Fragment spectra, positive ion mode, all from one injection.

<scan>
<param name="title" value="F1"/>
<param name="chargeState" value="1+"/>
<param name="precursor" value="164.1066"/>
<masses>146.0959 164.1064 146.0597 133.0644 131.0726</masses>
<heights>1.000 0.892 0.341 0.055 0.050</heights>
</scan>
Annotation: Likely formula C10H13NO ([M+H]+, ion C10H14NO+). RT = 2.2 min.
Annotated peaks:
m/z 164.1064 precursor
m/z 146.0959 C10H12N+ loss of H2O
m/z 133.0644 C9H9O+ loss of CH5N
Structure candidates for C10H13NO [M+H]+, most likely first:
Methcathinone, CNC(C)C(=O)c1ccccc1 (0.43)
something else (0.57)

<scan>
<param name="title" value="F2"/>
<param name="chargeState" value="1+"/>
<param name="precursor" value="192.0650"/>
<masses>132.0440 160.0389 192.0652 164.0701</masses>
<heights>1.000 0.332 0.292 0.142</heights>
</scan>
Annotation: Likely formula C10H9NO3 ([M+H]+, ion C10H10NO3+). RT = 3.3 min.
Annotated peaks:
m/z 192.0652 precursor
m/z 164.0701 C9H10NO2+ loss of CO
m/z 160.0389 C9H6NO2+ loss of CH4O
m/z 132.0440 C8H6NO+ loss of C2H4O2

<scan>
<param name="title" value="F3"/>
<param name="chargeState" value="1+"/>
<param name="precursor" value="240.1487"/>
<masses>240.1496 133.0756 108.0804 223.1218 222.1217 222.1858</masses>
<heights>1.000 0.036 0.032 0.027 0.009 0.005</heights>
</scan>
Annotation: C15H17N3, seen as [M+H]+; assigned to Ditolylguanidine, Cc1ccccc1N=C(N)Nc1ccccc1C. RT = 4.4 min.
Annotated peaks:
m/z 240.1496 precursor
m/z 223.1218 C15H15N2+ loss of NH3
m/z 133.0756 C8H9N2+ from *C(N)=Nc1ccccc1C
m/z 108.0804 C7H10N+ from *Nc1ccccc1C
Structure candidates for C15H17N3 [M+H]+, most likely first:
Ditolylguanidine, Cc1ccccc1N=C(N)Nc1ccccc1C (0.92)
something else (0.08)

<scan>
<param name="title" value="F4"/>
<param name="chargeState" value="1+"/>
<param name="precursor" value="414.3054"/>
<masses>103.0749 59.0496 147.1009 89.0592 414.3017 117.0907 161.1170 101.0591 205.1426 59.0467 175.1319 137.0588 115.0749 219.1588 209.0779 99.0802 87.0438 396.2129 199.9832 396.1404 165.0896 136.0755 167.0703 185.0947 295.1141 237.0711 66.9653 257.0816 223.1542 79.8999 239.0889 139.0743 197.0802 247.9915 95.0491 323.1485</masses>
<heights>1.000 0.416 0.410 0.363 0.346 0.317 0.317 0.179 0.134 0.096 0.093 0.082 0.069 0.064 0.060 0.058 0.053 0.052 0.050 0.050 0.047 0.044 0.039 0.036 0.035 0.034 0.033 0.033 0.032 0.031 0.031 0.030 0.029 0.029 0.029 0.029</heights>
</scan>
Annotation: Likely formula C19H40O8 ([M+NH4]+, ion C19H44NO8+). RT = 5.3 min.
Annotated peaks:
m/z 414.3017 precursor
m/z 219.1588 C11H23O4+ loss of C8H21NO4
m/z 205.1426 C10H21O4+
m/z 175.1319 C9H19O3+
m/z 165.0896 C10H13O2+
m/z 161.1170 C8H17O3+
m/z 147.1009 C7H15O3+
m/z 137.0588 C8H9O2+
m/z 117.0907 C6H13O2+
m/z 115.0749 C6H11O2+
m/z 103.0749 C5H11O2+
m/z 101.0591 C5H9O2+
m/z 99.0802 C6H11O+
m/z 89.0592 C4H9O2+
m/z 87.0438 C4H7O2+
m/z 59.0496 C3H7O+

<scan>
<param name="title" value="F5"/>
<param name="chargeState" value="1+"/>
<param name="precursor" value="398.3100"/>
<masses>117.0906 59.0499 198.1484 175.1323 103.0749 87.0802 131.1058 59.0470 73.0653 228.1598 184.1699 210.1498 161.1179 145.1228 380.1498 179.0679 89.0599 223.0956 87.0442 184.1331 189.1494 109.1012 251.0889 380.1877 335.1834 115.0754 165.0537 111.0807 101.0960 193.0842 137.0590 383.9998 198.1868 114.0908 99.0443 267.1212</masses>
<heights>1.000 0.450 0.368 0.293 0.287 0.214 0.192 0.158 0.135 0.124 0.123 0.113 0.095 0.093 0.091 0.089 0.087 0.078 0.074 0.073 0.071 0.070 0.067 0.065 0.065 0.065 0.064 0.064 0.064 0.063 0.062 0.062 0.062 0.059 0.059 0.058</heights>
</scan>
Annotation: The ion is C19H44NO7+. RT = 6.9 min.
Annotated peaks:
m/z 198.1484 C11H20NO2+
m/z 184.1331 C10H18NO2+
m/z 175.1323 C9H19O3+
m/z 137.0590 C8H9O2+
m/z 131.1058 C7H15O2+
m/z 117.0906 C6H13O2+
m/z 115.0754 C6H11O2+
m/z 111.0807 C7H11O+
m/z 109.1012 C8H13+
m/z 103.0749 C5H11O2+
m/z 101.0960 C6H13O+
m/z 99.0443 C5H7O2+
m/z 89.0599 C4H9O2+
m/z 87.0802 C5H11O+
m/z 87.0442 C4H7O2+
m/z 73.0653 C4H9O+
m/z 59.0499 C3H7O+

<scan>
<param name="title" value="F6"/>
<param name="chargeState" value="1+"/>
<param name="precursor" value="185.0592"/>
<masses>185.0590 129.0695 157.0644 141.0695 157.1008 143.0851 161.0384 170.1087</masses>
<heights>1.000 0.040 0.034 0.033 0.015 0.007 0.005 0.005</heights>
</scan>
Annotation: The ion is C12H9O2+. RT = 8.2 min.
Annotated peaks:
m/z 185.0590 precursor
m/z 157.0644 C11H9O+ loss of CO
m/z 141.0695 C11H9+ loss of CO2
m/z 129.0695 C10H9+ loss of C2O2

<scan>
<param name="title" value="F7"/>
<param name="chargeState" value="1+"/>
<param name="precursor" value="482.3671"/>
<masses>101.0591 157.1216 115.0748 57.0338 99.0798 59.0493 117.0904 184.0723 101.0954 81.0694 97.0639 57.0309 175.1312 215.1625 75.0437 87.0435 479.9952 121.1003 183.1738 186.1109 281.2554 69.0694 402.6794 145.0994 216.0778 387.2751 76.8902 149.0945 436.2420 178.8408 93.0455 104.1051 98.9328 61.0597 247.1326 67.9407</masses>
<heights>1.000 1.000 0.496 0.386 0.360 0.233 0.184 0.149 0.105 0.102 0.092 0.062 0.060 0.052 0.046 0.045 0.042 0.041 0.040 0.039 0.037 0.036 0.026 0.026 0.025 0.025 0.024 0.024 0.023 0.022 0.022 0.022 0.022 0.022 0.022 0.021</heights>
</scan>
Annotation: Likely formula C24H48O8 ([M+NH4]+, ion C24H52NO8+). RT = 8.8 min.
Annotated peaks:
m/z 215.1625 C12H23O3+
m/z 184.0723 C9H12O4+•
m/z 183.1738 C12H23O+
m/z 175.1312 C9H19O3+
m/z 157.1216 C9H17O2+
m/z 121.1003 C9H13+
m/z 117.0904 C6H13O2+
m/z 115.0748 C6H11O2+
m/z 101.0954 C6H13O+
m/z 101.0591 C5H9O2+
m/z 99.0798 C6H11O+
m/z 97.0639 C6H9O+
m/z 87.0435 C4H7O2+
m/z 81.0694 C6H9+
m/z 75.0437 C3H7O2+
m/z 59.0493 C3H7O+
m/z 57.0338 C3H5O+
Structure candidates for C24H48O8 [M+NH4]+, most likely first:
C=CCOCC(C)OCC(C)OCC(C)OCC(C)OCC(C)OCC(C)OCC(C)O (in silico) (0.15)
C=CCOC(C)COC(C)COC(C)COC(C)COC(C)COC(C)COC(C)CO (in silico) (0.06)
something else (0.79)

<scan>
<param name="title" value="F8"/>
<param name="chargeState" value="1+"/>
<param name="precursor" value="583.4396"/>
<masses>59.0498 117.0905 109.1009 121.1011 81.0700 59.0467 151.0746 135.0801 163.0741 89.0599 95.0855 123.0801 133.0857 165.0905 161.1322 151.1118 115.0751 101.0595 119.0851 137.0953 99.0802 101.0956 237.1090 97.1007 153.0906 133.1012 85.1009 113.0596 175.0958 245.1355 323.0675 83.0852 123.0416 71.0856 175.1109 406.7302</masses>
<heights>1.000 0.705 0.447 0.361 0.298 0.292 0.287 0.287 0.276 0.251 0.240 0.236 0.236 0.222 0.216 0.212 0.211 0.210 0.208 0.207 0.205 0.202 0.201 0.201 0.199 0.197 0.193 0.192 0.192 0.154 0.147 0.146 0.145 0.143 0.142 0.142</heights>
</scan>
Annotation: [M+H]+ of C30H62O10: Polidocanol, CCCCCCCCCCCCOCCOCCOCCOCCOCCOCCOCCOCCOCCO, or an isomer much like it. RT = 9.7 min.
Annotated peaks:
m/z 175.1109 C12H15O+
m/z 175.0958 C8H15O4+
m/z 165.0905 C10H13O2+
m/z 163.0741 C10H11O2+
m/z 161.1322 C12H17+
m/z 153.0906 C9H13O2+
m/z 151.1118 C10H15O+
m/z 151.0746 C9H11O2+
m/z 137.0953 C9H13O+
m/z 135.0801 C9H11O+
m/z 133.1012 C10H13+
m/z 133.0857 C6H13O3+
m/z 123.0801 C8H11O+
m/z 121.1011 C9H13+
m/z 119.0851 C9H11+
m/z 117.0905 C6H13O2+
m/z 115.0751 C6H11O2+
m/z 113.0596 C6H9O2+
m/z 109.1009 C8H13+
m/z 101.0956 C6H13O+
m/z 101.0595 C5H9O2+
m/z 99.0802 C6H11O+
m/z 97.1007 C7H13+
m/z 95.0855 C7H11+
m/z 89.0599 C4H9O2+
m/z 85.1009 C6H13+
m/z 83.0852 C6H11+
m/z 81.0700 C6H9+
m/z 71.0856 C5H11+
m/z 59.0498 C3H7O+

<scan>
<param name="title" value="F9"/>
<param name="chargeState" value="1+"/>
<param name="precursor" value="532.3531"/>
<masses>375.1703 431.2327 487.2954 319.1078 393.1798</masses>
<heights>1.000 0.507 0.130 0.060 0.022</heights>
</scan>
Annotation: Level 4: C31H50NO4P | [M+H]+. RT = 12.2 min.
Annotated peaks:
m/z 487.2954 C29H44O4P+ loss of C2H7N
m/z 431.2327 C25H36O4P+ loss of C6H15N
m/z 375.1703 C21H28O4P+ loss of C10H23N
m/z 319.1078 C17H20O4P+

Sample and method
Source given for the study: environmental samples
Instrument: LTQ Orbitrap Elite
Run details: material: sea spray aerosol on filter
Study: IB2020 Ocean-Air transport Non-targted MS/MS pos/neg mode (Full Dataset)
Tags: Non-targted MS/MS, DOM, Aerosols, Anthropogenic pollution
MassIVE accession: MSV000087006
